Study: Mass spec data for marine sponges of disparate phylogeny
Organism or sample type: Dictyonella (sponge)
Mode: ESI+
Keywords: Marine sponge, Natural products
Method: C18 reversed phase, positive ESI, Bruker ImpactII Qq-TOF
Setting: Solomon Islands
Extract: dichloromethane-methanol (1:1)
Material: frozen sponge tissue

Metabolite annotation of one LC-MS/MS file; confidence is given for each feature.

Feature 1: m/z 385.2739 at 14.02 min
very strong, >50%: 95.086 [C7H11+]; 109.101 [C8H13+]; 385.274 [precursor]
strong, 20-50%: 81.070 [C6H9+]; 107.086 [C8H11+]; 123.117; 137.133; 177.164 [C13H21+]; 179.179 [C13H23+]; 207.101 [C12H15O3+]; 233.117 [C14H17O3+]; 383.259
medium, 5-20%: 91.054 [C7H7+]; 93.070 [C7H9+]; 105.070 [C8H9+]; 119.085 [C9H11+]; 121.101; 131.085 [C10H11+]; 133.101 [C10H13+]; 135.117 [C10H15+]; 143.085 [C11H11+]; 145.101 [C11H13+]; 147.080 [C10H11O+]; 149.133 [C11H17+]; 159.117 [C12H15+]; 161.096 [C11H13O+]; 163.148 [C12H19+]; 189.091 [C12H13O2+]
Result: Ion formula C25H37O3+; adduct and structure open. Likely class: Prenol lipids.

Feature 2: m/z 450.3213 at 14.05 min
very strong, >50%: 390.300 [C24H40NO3+ (loss of C2H4O2)]
strong, 20-50%: 95.086 [C7H11+]; 391.304; 450.321 [precursor]
medium, 5-20%: 81.070 [C6H9+]; 93.070 [C7H9+]; 107.086 [C8H11+]; 109.101 [C8H13+]; 121.101; 123.117; 135.117 [C10H15+]; 137.132; 149.132 [C11H17+]; 163.148 [C12H19+]; 210.112 [C11H16NO3+]; 247.242 [C18H31+]; 275.237 [C19H31O+]; 448.282
weak, <5%: 83.086; 97.101; 116.070; 119.086; 151.148; 177.164; 191.179 [C14H23+]; 248.246; 303.232 [C20H31O2+]; 392.306
Result: Ion formula C26H44NO5+; adduct and structure open.

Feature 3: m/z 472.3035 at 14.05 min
very strong, >50%: 472.303 [precursor]
strong, 20-50%: 412.283 [C24H39NNaO3+ (loss of C2H4O2)]
medium, 5-20%: 413.286
weak, <5%: 81.070; 95.086 [C7H11+]; 137.133; 315.230; 375.251; 414.289; 469.293; 470.295
Result: Ion C26H43NNaO5+, likely [M+Na]+ of C26H43NO5; structure open.

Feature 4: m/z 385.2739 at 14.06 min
very strong, >50%: 109.101 [C8H13+]; 207.101 [C12H15O3+]; 383.259; 385.274 [precursor]
strong, 20-50%: 95.086 [C7H11+]; 123.117; 137.132; 177.164 [C13H21+]; 179.179 [C13H23+]; 233.117 [C14H17O3+]
medium, 5-20%: 81.070 [C6H9+]; 93.070 [C7H9+]; 105.070 [C8H9+]; 107.086 [C8H11+]; 119.085 [C9H11+]; 121.101; 131.086 [C10H11+]; 133.101 [C10H13+]; 135.116 [C10H15+]; 145.101 [C11H13+]; 147.080 [C10H11O+]; 149.132 [C11H17+]; 161.096 [C11H13O+]; 163.148 [C12H19+]; 187.112 [C13H15O+]; 189.091 [C12H13O2+]; 367.263 [C25H35O2+ (loss of H2O)]; 370.275
Result: Ion formula C25H37O3+; adduct and structure open.

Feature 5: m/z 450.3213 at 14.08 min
very strong, >50%: 390.300 [C24H40NO3+ (loss of C2H4O2)]
strong, 20-50%: 95.086 [C7H11+]; 391.304; 450.321 [precursor]
medium, 5-20%: 81.070 [C6H9+]; 93.070 [C7H9+]; 107.085 [C8H11+]; 109.101 [C8H13+]; 121.101; 123.117; 135.117 [C10H15+]; 137.132; 149.132 [C11H17+]; 163.148 [C12H19+]; 210.112 [C11H16NO3+]; 247.242 [C18H31+]; 275.237 [C19H31O+]
weak, <5%: 69.070; 83.086; 97.101; 116.071; 119.086; 151.148 [C11H19+]; 177.164 [C13H21+]; 191.179 [C14H23+]; 303.232; 392.307; 448.283
Result: Ion formula C26H44NO5+; adduct and structure open.

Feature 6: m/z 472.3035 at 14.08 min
very strong, >50%: 472.304
strong, 20-50%: 412.282 [C24H39NNaO3+ (loss of C2H4O2)]
medium, 5-20%: 413.286
weak, <5%: 81.070; 95.086 [C7H11+]; 137.133; 315.230; 375.250; 414.288; 469.293; 470.297
Result: Ion C26H43NNaO5+, likely [M+Na]+ of C26H43NO5; structure open.

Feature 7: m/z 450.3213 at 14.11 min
very strong, >50%: 390.300 [C24H40NO3+ (loss of C2H4O2)]
strong, 20-50%: 95.086 [C7H11+]; 391.304; 450.322 [precursor]
medium, 5-20%: 81.070 [C6H9+]; 93.070 [C7H9+]; 107.086 [C8H11+]; 109.101 [C8H13+]; 121.101; 123.117; 135.117 [C10H15+]; 137.132; 149.132 [C11H17+]; 163.148 [C12H19+]; 210.113 [C11H16NO3+]; 247.242 [C18H31+]; 275.237 [C19H31O+]
weak, <5%: 69.070; 83.086; 97.101; 105.070; 116.071; 119.086; 151.148; 177.164 [C13H21+]; 191.180 [C14H23+]; 392.307; 448.283
Result: Ion formula C26H44NO5+; adduct and structure open.

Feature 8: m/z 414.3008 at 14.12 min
very strong, >50%: 137.132; 414.301 [precursor]
strong, 20-50%: 81.070 [C6H9+]; 95.086 [C7H11+]
medium, 5-20%: 91.054 [C7H7+]; 93.070 [C7H9+]; 105.070 [C8H9+]; 107.086 [C8H11+]; 109.101 [C8H13+]; 114.103; 119.086 [C9H11+]; 121.101; 123.117; 131.086 [C10H11+]; 138.136; 145.101 [C11H13+]; 147.117 [C11H15+]; 177.164 [C13H21+]; 246.150 [C15H20NO2+]; 278.176 [C16H24NO3+]; 290.175 [C17H24NO3+]; 382.275 [C25H36NO2+ (loss of CH4O)]; 397.310; 412.285
weak, <5%: 96.045 [C5H6NO+]; 128.070 [C6H10NO2+]; 143.086 [C11H11+]
Result: Ion formula C26H40NO3+; adduct and structure open.

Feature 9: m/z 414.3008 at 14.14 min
very strong, >50%: 95.086 [C7H11+]; 137.132; 414.301 [precursor]
strong, 20-50%: 81.070 [C6H9+]
medium, 5-20%: 91.055 [C7H7+]; 93.070 [C7H9+]; 96.044 [C5H6NO+]; 105.071 [C8H9+]; 107.085 [C8H11+]; 109.101 [C8H13+]; 114.102; 119.085 [C9H11+]; 121.101; 123.117; 128.070 [C6H10NO2+]; 131.086 [C10H11+]; 133.101 [C10H13+]; 135.117 [C10H15+]; 138.136; 143.085 [C11H11+]; 145.101 [C11H13+]; 159.116 [C12H15+]; 177.163 [C13H21+]; 246.148 [C15H20NO2+]; 278.175 [C16H24NO3+]; 290.175 [C17H24NO3+]; 382.274 [C25H36NO2+ (loss of CH4O)]; 412.286
Result: Ion formula C26H40NO3+; adduct and structure open.

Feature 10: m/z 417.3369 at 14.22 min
very strong, >50%: 95.086 [C7H11+]; 399.326 [C27H43O2+ (loss of H2O)]
strong, 20-50%: 107.086 [C8H11+]; 109.101 [C8H13+]; 137.133; 145.101 [C11H13+]; 173.097 [C12H13O+]; 191.107 [C12H15O2+]; 353.320 [C26H41+ (loss of CH2O2 + H2O)]; 381.316 [C27H41O+ (loss of 2 H2O)]; 400.329; 417.337 [precursor]
medium, 5-20%: 81.070 [C6H9+]; 91.054 [C7H7+]; 93.070 [C7H9+]; 105.070 [C8H9+]; 119.085 [C9H11+]; 121.101; 123.117; 131.086 [C10H11+]; 133.101 [C10H13+]; 135.117 [C10H15+]; 147.117 [C11H15+]; 157.101 [C12H13+]; 159.117 [C12H15+]; 175.111 [C12H15O+]; 371.331 [C26H43O+ (loss of CH2O2)]; 415.311
Result: Ion formula C27H45O3+; adduct and structure open.
Structure candidates for C27H44O3 [M+H]+, most likely first: CC(C)CCCC(C)C1CCC2C3CC(=O)C4=CC(O)C(O)CC4(C)C3CCC12C 22%; CC(C)CCCC(C)C1CCC2C3CCC4C(=O)C(=O)C(O)CC4(C)C3CCC12C 4%; not listed 74%

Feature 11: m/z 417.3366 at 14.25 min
very strong, >50%: 95.086 [C7H11+]; 399.326 [C27H43O2+ (loss of H2O)]
strong, 20-50%: 81.070 [C6H9+]; 93.070 [C7H9+]; 105.070 [C8H9+]; 107.085 [C8H11+]; 109.101 [C8H13+]; 121.101; 123.117; 131.086 [C10H11+]; 133.102 [C10H13+]; 137.133; 145.101 [C11H13+]; 173.096 [C12H13O+]; 191.107 [C12H15O2+]; 353.321; 381.316 [C27H41O+ (loss of 2 H2O)]; 400.331; 417.337 [precursor]
medium, 5-20%: 119.086 [C9H11+]; 135.117 [C10H15+]; 147.116 [C11H15+]; 159.117 [C12H15+]; 175.112 [C12H15O+]; 177.164; 191.179; 299.237; 399.254
Result: Level 3: related to the [M+H-H2O]+ ion of cholestan-6-oxo-3,5-diol (LMST01010126), CC(C)CCCC(C)C1CCC2C3CC(=O)C4(O)CC(O)CCC4(C)C3CCC12C, with +O (+15.9949 Da). That gives C27H45O3+. The link is tentative.

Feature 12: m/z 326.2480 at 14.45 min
very strong, >50%: 121.052; 326.248 [precursor]
medium, 5-20%: 81.070 [C6H9+]; 95.085 [C7H11+]; 118.065 [C8H8N+]; 122.058; 134.060 [C8H8NO+]; 137.132; 188.107 [C12H14NO+]; 190.122 [C12H16NO+]; 202.122 [C13H16NO+]; 244.169 [C16H22NO+ (loss of C6H10)]
weak, <5%: 69.070 [C5H9+]; 109.101 [C8H13+]; 120.044 [C7H6NO+]; 123.116; 146.060 [C9H8NO+]; 148.075 [C9H10NO+]; 160.076; 160.111 [C11H14N+]; 174.092; 176.107; 214.123; 230.153; 245.172; 256.170 [C17H22NO+ (loss of C5H10)]; 258.184; 270.185 [C18H24NO+ (loss of C4H8)]
Result: Ion C22H32NO+, likely [M+H]+ of C22H31NO; structure open.
Structure candidates for C22H31NO [M+H]+, most likely first: 4-(3,7,11-trimethyldodeca-2,6,10-trienylamino)benzaldehyde, CC(C)=CCCC(C)=CCCC(C)=CCNc1ccc(C=O)cc1 18%; CC(C)=CCCC(C)=CCCC(C)=CCNc1cccc(C=O)c1 4%; not listed 78%

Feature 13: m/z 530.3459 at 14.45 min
very strong, >50%: 530.345 [precursor]
medium, 5-20%: 81.070 [C6H9+]; 95.085 [C7H11+]; 137.132; 356.219 [C20H31NNaO3+]; 373.269 [C22H38NaO3+]; 438.298; 470.324 [C27H45NNaO4+ (loss of C2H4O2)]; 471.327
weak, <5%: 119.085 [C9H11+]; 439.301; 528.333
Result: Ion C29H49NNaO6+, likely [M+Na]+ of C29H49NO6; structure open.

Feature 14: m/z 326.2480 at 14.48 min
very strong, >50%: 121.052; 326.247 [precursor]
medium, 5-20%: 81.070 [C6H9+]; 95.085 [C7H11+]; 120.044 [C7H6NO+]; 122.059 [C7H8NO+]; 134.060 [C8H8NO+]; 137.132; 188.107 [C12H14NO+]; 190.122 [C12H16NO+]; 202.122 [C13H16NO+]; 244.169 [C16H22NO+ (loss of C6H10)]
weak, <5%: 69.070; 109.101 [C8H13+]; 118.065 [C8H8N+]; 123.117; 138.135; 146.060; 148.075 [C9H10NO+]; 160.113; 174.091; 230.153 [C15H20NO+ (loss of C7H12)]; 245.173; 256.169 [C17H22NO+ (loss of C5H10)]; 258.185; 270.186
Result: Ion C22H32NO+, likely [M+H]+ of C22H31NO; structure open.
Structure candidates for C22H31NO [M+H]+, most likely first: 4-(3,7,11-trimethyldodeca-2,6,10-trienylamino)benzaldehyde, CC(C)=CCCC(C)=CCCC(C)=CCNc1ccc(C=O)cc1 18%; CC(C)=CCCC(C)=CCCC(C)=CCNc1cccc(C=O)c1 4%; not listed 78%

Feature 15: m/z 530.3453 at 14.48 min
very strong, >50%: 530.345 [precursor]
medium, 5-20%: 95.085 [C7H11+]; 137.132; 373.270 [C22H38NaO3+]; 438.297; 470.324 [C27H45NNaO4+ (loss of C2H4O2)]
weak, <5%: 81.070 [C6H9+]; 356.219 [C20H31NNaO3+]; 416.240 [C22H35NNaO5+]; 439.300; 471.327
Result: Ion C29H49NNaO6+, likely [M+Na]+ of C29H49NO6; structure open.

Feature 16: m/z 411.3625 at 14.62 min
very strong, >50%: 95.085 [C7H11+]; 411.362 [precursor]
strong, 20-50%: 81.070 [C6H9+]; 137.132; 382.275; 393.351 [C29H45+ (loss of H2O)]
medium, 5-20%: 105.070 [C8H9+]; 107.086 [C8H11+]; 109.101 [C8H13+]; 121.101; 123.117; 131.086 [C10H11+]; 145.101 [C11H13+]; 157.101 [C12H13+]; 159.116 [C12H15+]; 171.117 [C13H15+]; 183.117 [C14H15+]; 185.132 [C14H17+]; 197.132 [C15H17+]; 199.147 [C15H19+]; 211.148 [C16H19+]; 213.164 [C16H21+]; 225.163 [C17H21+]; 246.149; 278.175; 290.175; 394.354; 394.404
Result: Tentative composition C29H47O+. Likely class: Steroids and steroid derivatives.

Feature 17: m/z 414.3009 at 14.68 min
very strong, >50%: 414.299 [precursor]
strong, 20-50%: 95.085 [C7H11+]; 137.132
medium, 5-20%: 81.070 [C6H9+]; 93.070 [C7H9+]; 96.045 [C5H6NO+]; 105.069 [C8H9+]; 107.085 [C8H11+]; 109.101 [C8H13+]; 114.102; 121.101; 123.116; 128.069; 131.085 [C10H11+]; 133.101 [C10H13+]; 145.101 [C11H13+]; 149.132 [C11H17+]; 157.101 [C12H13+]; 177.163 [C13H21+]; 246.149 [C15H20NO2+]; 278.174 [C16H24NO3+]; 290.174 [C17H24NO3+]; 299.236 [C21H31O+]; 382.273 [C25H36NO2+ (loss of CH4O)]; 394.402; 411.361; 412.284; 412.365
Result: Ion formula C26H40NO3+; adduct and structure open.

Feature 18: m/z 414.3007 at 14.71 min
very strong, >50%: 95.085 [C7H11+]; 137.132; 414.301 [precursor]
strong, 20-50%: 81.070 [C6H9+]; 109.101 [C8H13+]
medium, 5-20%: 91.054 [C7H7+]; 93.070 [C7H9+]; 96.044 [C5H6NO+]; 96.089; 105.069 [C8H9+]; 107.085 [C8H11+]; 114.102; 117.069 [C9H9+]; 119.086 [C9H11+]; 121.101; 123.117; 128.070 [C6H10NO2+]; 131.085 [C10H11+]; 143.085 [C11H11+]; 145.100 [C11H13+]; 149.132 [C11H17+]; 177.164 [C13H21+]; 246.149 [C15H20NO2+]; 278.174 [C16H24NO3+]; 299.236 [C21H31O+]; 382.273 [C25H36NO2+ (loss of CH4O)]; 394.403; 412.285
Result: Ion formula C26H40NO3+; adduct and structure open.

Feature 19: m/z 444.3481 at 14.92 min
very strong, >50%: 109.065 [C7H9O+]; 130.086 [C6H12NO2+]
strong, 20-50%: 70.065 [C4H8N+]; 95.086 [C7H11+]; 127.075 [C7H11O2+]; 137.132; 426.337 [C28H44NO2+ (loss of H2O)]; 444.347 [precursor]
medium, 5-20%: 81.070 [C6H9+]; 93.070 [C7H9+]; 107.085 [C8H11+]; 109.101 [C8H13+]; 119.085 [C9H11+]; 121.101; 123.117; 125.133 [C9H17+]; 131.087; 133.101 [C10H13+]; 135.117 [C10H15+]; 149.132 [C11H17+]; 189.164 [C14H21+]; 409.311 [C28H41O2+ (loss of H2O + NH3)]; 427.342
weak, <5%: 69.070 [C5H9+]; 91.054 [C7H7+]; 145.100 [C11H13+]; 147.117 [C11H15+]; 319.264 [C21H35O2+]
Result: Ion formula C28H46NO3+; adduct and structure open.

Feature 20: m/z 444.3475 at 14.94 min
very strong, >50%: 130.086 [C6H12NO2+]
strong, 20-50%: 70.065 [C4H8N+]; 109.065 [C7H9O+]; 127.075 [C7H11O2+]; 444.347 [precursor]
medium, 5-20%: 81.070 [C6H9+]; 83.085 [C6H11+]; 95.085 [C7H11+]; 107.086 [C8H11+]; 109.101 [C8H13+]; 121.101; 123.117; 125.132 [C9H17+]; 131.088; 133.101 [C10H13+]; 135.117 [C10H15+]; 137.132; 426.336 [C28H44NO2+ (loss of H2O)]; 427.341
weak, <5%: 91.054; 93.070; 97.101; 105.070 [C8H9+]; 114.102; 119.085 [C9H11+]; 147.116 [C11H15+]; 149.132; 384.325 [C26H42NO+ (loss of C2H4O2)]
Result: Ion formula C28H46NO3+; adduct and structure open.

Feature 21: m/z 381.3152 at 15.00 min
very strong, >50%: 111.117 [C8H15+]; 381.316 [precursor]
strong, 20-50%: 69.070 [C5H9+]; 251.180 [C19H23+]; 363.304 [C27H39+ (loss of H2O)]
medium, 5-20%: 81.070 [C6H9+]; 95.086 [C7H11+]; 107.085 [C8H11+]; 109.101 [C8H13+]; 123.118; 131.085 [C10H11+]; 137.133; 155.085 [C12H11+]; 157.101 [C12H13+]; 159.116 [C12H15+]; 171.117 [C13H15+]; 183.117 [C14H15+]; 185.132 [C14H17+]; 197.132 [C15H17+]; 199.148 [C15H19+]; 209.133 [C16H17+]; 211.148 [C16H19+]; 213.163 [C16H21+]; 253.195 [C19H25+]; 269.190 [C19H25O+]; 271.206 [C19H27O+]; 361.290; 364.308
Result: Ion formula C27H41O+; adduct and structure open.

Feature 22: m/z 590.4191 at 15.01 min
very strong, >50%: 435.384 [C28H51O3+]
strong, 20-50%: 436.387; 590.419 [precursor]
medium, 5-20%: 81.070 [C6H9+]; 93.070 [C7H9+]; 95.086 [C7H11+]; 109.102 [C8H13+]; 129.055 [C6H9O3+]; 133.102 [C10H13+]; 137.132; 156.042 [C3H11NO4P+]; 533.256
weak, <5%: 107.086 [C8H11+]; 119.085 [C9H11+]
Result: Ion formula C31H61NO7P+; adduct and structure open.
